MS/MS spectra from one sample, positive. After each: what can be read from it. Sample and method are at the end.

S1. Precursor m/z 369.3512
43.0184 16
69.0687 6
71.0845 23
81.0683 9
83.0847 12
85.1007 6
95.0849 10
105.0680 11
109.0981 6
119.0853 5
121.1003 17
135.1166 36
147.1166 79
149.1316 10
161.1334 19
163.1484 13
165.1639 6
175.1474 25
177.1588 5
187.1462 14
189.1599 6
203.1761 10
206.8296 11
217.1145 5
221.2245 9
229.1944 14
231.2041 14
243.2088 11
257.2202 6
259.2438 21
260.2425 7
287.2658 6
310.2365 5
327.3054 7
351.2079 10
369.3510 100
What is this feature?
The ion is C27H45+. Class: Steroids and steroid derivatives. (p = 0.99).
Structure candidates, most likely first: Cholesterol, CC(C)CCCC(C)C1CCC2C3CC=C4CC(O)CCC4(C)C3CCC12C as [M+H-H2O]+ 25%; CC(C)CCCC(C)C1CCC2C3C=CC4=CCCCC4(C)C3CCC12C as [M+H]+ 12%; CC(C)=CCCC(C)C1CCC2C3CC=C4CCCCC4(C)C3CCC12C as [M+H]+ 8%; CC(C)CCCC(C)C1CCC2C3C(CCC12C)C1(C)CCC(O)CC12CC32 as [M+H-H2O]+ 3%; CC(C)C(C)CCCC1CCC2C3CC=C4CC(O)CCC4(C)C3CCC12C as [M+H-H2O]+ 3%; none of these 49%
Fragment ions: 71.0845 C5H11+; 83.0847 C6H11+; 85.1007 C6H13+; 95.0849 C7H11+; 119.0853 C9H11+; 121.1003 C9H13+; 135.1166 C10H15+; 147.1166 C11H15+; 149.1316 C11H17+; 163.1484 C12H19+; 165.1639 C12H21+; 175.1474 C13H19+; 229.1944 C17H25+; 369.3510 C27H45+ precursor

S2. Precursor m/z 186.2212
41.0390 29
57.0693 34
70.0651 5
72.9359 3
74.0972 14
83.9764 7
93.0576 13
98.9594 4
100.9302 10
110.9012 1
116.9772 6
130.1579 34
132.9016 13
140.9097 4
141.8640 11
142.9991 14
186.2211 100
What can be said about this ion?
The ion is C12H28N+. Class: Organonitrogen compounds. (p = 0.98).
Fragment ions: 41.0390 C3H5+; 57.0693 C4H9+; 74.0972 C4H12N+; 130.1579 C8H20N+ (loss of C4H8); 186.2211 C12H28N+ precursor

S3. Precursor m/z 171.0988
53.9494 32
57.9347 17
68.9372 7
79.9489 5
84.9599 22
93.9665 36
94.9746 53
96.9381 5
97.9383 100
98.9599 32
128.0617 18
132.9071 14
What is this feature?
No confident match or formula.

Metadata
Organism or sample type: Homo sapiens
Mass spectrometer: 6545 Q-TOF LC/MS
Project: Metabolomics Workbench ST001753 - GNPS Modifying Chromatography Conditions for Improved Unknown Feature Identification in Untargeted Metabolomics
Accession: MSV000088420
